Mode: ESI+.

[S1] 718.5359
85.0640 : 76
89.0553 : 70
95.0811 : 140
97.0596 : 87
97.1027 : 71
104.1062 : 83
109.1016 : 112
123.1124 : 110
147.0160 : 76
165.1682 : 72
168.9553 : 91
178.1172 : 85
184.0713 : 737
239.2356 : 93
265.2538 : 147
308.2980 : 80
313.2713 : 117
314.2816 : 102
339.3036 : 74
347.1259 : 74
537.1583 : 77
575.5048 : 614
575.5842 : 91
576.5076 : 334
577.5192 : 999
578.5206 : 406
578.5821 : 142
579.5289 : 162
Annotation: The ion is C39H77NO8P+. Estimated probability 0.99. Eluted at 490 s.
Peaks: 85.0640 C5H9O+ | 104.1062 C5H14NO+ | 109.1016 C8H13+ | 239.2356 C16H31O+ | 265.2538 C18H33O+ | 313.2713 C19H37O3+ | 314.2816 C22H36N+ | 339.3036 C25H39+ | 575.5048 C37H67O4+ (loss of C2H10NO4P) | 576.5076 C33H71NO4P+ (loss of C6H6O4) | 577.5192 C37H69O4+ (loss of C2H8NO4P) | 578.5821 C38H76NO2+ (loss of CHO6P)

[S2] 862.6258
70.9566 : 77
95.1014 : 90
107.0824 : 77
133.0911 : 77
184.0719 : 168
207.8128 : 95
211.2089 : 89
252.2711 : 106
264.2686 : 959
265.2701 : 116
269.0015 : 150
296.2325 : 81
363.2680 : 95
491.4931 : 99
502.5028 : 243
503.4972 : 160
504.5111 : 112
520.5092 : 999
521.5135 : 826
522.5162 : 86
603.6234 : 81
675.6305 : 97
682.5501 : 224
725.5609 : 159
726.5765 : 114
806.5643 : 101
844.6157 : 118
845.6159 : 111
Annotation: C46H87NO13, [M+H]+: Hex2Cer 18:1;O2/16:0 or an isomer (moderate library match). Double-bond positions are not determined. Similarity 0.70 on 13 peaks. Eluted at 625 s.
Peaks: 264.2686 C18H34N+ | 504.5111 C34H66NO+ | 520.5092 C34H66NO2+ | 844.6157 C46H86NO12+ (loss of H2O)

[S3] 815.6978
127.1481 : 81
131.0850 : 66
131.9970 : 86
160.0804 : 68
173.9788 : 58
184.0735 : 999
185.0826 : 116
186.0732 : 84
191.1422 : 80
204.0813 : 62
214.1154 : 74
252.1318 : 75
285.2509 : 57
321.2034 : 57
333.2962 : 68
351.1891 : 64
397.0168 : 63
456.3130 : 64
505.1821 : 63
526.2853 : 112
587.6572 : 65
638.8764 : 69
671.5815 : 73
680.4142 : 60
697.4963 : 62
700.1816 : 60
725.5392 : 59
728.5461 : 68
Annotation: SM 42:1;O2, C47H95N2O6P, [M+H]+; sphingomyelin by its class-specific fragments. Eluted at 433 s.
Peaks: 127.1481 C9H19+ | 131.0850 C10H11+ | 191.1422 C13H19O+ | 285.2509 C16H33N2O2+

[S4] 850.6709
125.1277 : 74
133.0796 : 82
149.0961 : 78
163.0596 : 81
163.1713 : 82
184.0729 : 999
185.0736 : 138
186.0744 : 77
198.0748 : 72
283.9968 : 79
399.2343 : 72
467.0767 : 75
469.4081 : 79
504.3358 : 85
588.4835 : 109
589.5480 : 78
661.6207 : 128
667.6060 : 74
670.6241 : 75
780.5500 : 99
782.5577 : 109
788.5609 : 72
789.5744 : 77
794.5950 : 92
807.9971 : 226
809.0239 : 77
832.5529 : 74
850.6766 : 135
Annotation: [M+H]+ of PC O-42:5, C50H92NO7P (rule-based lipid annotation). Eluted at 546 s.
Peaks: 149.0961 C10H13O+ | 198.0748 C9H12NO4+

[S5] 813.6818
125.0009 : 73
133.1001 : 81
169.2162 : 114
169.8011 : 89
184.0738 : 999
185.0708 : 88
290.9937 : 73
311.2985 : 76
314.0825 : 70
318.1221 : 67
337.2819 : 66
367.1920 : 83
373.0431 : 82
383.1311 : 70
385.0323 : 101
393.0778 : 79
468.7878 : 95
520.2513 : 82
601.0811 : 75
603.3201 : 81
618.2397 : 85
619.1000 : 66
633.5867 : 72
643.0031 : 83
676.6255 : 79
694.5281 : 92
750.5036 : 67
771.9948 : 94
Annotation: [M+H]+ of SM 42:2;O2, C47H93N2O6P (rule-based lipid annotation). Eluted at 418 s.
Peaks: 133.1001 C10H13+ | 337.2819 C20H37N2O2+

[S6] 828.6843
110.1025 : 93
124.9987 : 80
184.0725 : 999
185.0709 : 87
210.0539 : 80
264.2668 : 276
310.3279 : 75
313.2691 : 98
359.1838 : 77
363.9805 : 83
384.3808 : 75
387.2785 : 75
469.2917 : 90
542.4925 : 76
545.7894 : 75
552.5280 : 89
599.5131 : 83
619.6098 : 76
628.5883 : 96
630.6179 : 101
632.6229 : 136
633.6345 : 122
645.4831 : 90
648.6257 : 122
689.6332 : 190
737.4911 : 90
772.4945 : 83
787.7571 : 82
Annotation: [M+H]+ of PC O-40:2, C48H94NO7P (rule-based lipid annotation). Sum composition; the individual chains are not resolved. Eluted at 475 s.
Peaks: 124.9987 C2H6O4P+ | 264.2668 C18H34N+ | 384.3808 C24H50NO2+ | 599.5131 C36H72O4P+ | 630.6179 C42H80NO2+ (loss of C6H15O5P) | 633.6345 C46H81+ (loss of C2H14NO7P) | 645.4831 C36H70O7P+ (loss of C12H25N) | 648.6257 C42H82NO3+ (loss of C6H13O4P)

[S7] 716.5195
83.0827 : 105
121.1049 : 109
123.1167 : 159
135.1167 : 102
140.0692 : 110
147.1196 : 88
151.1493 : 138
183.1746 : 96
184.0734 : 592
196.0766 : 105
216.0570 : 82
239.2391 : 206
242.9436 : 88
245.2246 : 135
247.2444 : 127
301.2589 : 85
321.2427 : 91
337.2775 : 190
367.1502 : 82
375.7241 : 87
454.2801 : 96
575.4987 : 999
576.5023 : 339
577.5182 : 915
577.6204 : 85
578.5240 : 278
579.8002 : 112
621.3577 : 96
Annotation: The ion is C39H75NO8P+. Estimated probability 0.94. Eluted at 483 s.
Peaks: 123.1167 C9H15+ | 135.1167 C10H15+ | 140.0692 C7H10NO2+ | 183.1746 C12H23O+ | 196.0766 C13H10NO+ | 245.2246 C18H29+ | 321.2427 C20H33O3+ | 575.4987 C37H67O4+ (loss of C2H8NO4P) | 577.5182 C37H69O4+ (loss of C2H6NO4P)

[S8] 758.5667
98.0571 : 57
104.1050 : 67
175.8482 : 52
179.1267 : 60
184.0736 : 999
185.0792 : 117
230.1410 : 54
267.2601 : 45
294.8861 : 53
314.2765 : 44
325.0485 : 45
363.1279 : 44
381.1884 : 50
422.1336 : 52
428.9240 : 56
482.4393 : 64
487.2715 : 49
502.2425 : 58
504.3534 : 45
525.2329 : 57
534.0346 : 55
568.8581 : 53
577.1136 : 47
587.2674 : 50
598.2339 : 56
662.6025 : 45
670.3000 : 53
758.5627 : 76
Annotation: [M+H]+ of PC 34:2, C42H80NO8P (rule-based lipid annotation). Eluted at 413 s.
Peaks: 179.1267 C8H19O4+ | 662.6025 C42H80NO4+ (loss of HO4P) | 758.5627 C42H81NO8P+ (precursor)

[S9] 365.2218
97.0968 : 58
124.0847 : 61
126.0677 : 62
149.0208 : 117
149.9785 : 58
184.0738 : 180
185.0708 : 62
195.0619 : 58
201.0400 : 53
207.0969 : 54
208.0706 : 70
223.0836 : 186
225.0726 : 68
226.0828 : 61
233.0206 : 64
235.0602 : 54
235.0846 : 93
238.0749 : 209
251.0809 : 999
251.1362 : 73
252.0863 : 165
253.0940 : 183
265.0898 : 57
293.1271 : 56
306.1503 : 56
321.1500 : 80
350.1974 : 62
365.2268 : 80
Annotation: C23H29N2O2+; most likely C23H28N2O2 as [M+H]+. No structure assigned. Estimated probability 0.95. Eluted at 547 s.
Peaks: 185.0708 C11H9N2O+ (loss of C12H20O) | 235.0846 C15H11N2O+ (loss of C8H18O) | 251.0809 C15H11N2O2+ (loss of C8H18) | 293.1271 C18H17N2O2+ (loss of C5H12) | 306.1503 C20H20NO2+ (loss of C3H9N)
Possible structures for C23H28N2O2 [M+H]+ (probability): CCCCCNc1ccc(NCCCC)c2c1C(=O)c1ccccc1C2=O (in silico), p=0.05 | CCCCNc1ccc(N(C)CCCC)c2c1C(=O)c1ccccc1C2=O (in silico), p=0.04 | 1-(butylamino)-4-(3-methylbutylamino)anthracene-9,10-dione, CCCCNc1ccc(NCCC(C)C)c2c1C(=O)c1ccccc1C2=O, p=0.04 | other, p=0.87

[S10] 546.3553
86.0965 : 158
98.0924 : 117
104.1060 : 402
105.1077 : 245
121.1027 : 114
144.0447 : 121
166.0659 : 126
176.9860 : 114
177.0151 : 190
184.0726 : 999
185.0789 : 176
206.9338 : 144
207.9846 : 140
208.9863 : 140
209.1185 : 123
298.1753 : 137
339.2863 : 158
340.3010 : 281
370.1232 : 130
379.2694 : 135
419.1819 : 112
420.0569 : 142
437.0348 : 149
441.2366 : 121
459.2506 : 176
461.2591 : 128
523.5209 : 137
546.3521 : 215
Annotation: lysophosphatidylcholine; LPC 20:3; C28H52NO7P; [M+H]+. Eluted at 405 s.
Peaks: 86.0965 C5H12N+ | 104.1060 C5H14NO+ | 144.0447 C9H6NO+ | 166.0659 C12H8N+ | 177.0151 C2H10O7P+ | 298.1753 C12H29NO5P+ | 339.2863 C21H39O3+ | 459.2506 C23H40O7P+ (loss of C5H13N) | 546.3521 C28H53NO7P+ (precursor)

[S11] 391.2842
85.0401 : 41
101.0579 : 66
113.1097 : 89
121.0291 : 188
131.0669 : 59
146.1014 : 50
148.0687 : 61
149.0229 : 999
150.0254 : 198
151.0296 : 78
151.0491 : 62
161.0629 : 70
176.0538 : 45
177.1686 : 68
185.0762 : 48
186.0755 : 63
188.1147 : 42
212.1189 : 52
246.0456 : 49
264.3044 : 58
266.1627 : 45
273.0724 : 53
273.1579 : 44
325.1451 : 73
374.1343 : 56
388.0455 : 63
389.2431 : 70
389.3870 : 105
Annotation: C24H39O4+; most likely C24H38O4 as [M+H]+. No structure assigned. Likely class: Benzene and substituted derivatives. Estimated probability 0.93. Eluted at 587 s.
Peaks: 101.0579 C5H9O2+ | 121.0291 C7H5O2+ | 149.0229 C8H5O3+
Possible structures for C24H38O4 [M+H]+ (probability): 2-hexadecoxycarbonylbenzoic acid, CCCCCCCCCCCCCCCCOC(=O)c1ccccc1C(=O)O, p=0.06 | Dioctyl Phthalate, CCCCCCCCOC(=O)c1ccccc1C(=O)OCCCCCCCC, p=0.04 | 2-O-decyl 1-O-hexyl benzene-1,2-dicarboxylate, CCCCCCCCCCOC(=O)c1ccccc1C(=O)OCCCCCC, p=0.03 | other, p=0.87

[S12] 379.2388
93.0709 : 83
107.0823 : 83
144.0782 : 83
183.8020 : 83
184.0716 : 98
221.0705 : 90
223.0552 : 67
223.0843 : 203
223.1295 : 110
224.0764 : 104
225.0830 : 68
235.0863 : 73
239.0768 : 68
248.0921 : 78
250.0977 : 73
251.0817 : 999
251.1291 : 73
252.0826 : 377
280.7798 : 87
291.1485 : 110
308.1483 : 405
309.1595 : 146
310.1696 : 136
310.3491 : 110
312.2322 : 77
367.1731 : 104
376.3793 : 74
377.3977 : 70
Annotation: C24H31N2O2+; most likely C24H30N2O2 as [M+H]+. No structure assigned. Estimated probability 0.95. Eluted at 573 s.
Peaks: 93.0709 C7H9+ | 107.0823 C3H11N2O2+ | 221.0705 C14H9N2O+ (loss of C10H22O) | 223.0843 C14H11N2O+ (loss of C10H20O) | 235.0863 C15H11N2O+ (loss of C9H20O) | 251.0817 C15H11N2O2+ (loss of C9H20) | 291.1485 C19H19N2O+ (loss of C5H12O) | 309.1595 C19H21N2O2+ (loss of C5H10) | 312.2322 C21H30NO+ (loss of C3HNO)
Possible structures for C24H30N2O2 [M+H]+ (probability): 1,4-bis(pentylamino)anthracene-9,10-dione, CCCCCNc1ccc(NCCCCC)c2c1C(=O)c1ccccc1C2=O, p=0.38 | 1,5-bis(pentylamino)anthracene-9,10-dione, CCCCCNc1cccc2c1C(=O)c1cccc(NCCCCC)c1C2=O, p=0.04 | other, p=0.58

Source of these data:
Species named by the depositors: Homo sapiens
Mass spectrometer: maXis
Preparation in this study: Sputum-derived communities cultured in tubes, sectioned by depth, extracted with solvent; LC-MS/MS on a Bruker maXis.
Treatment: untreated
Material: sputum culture section
Study: 3D WinCF Tubes
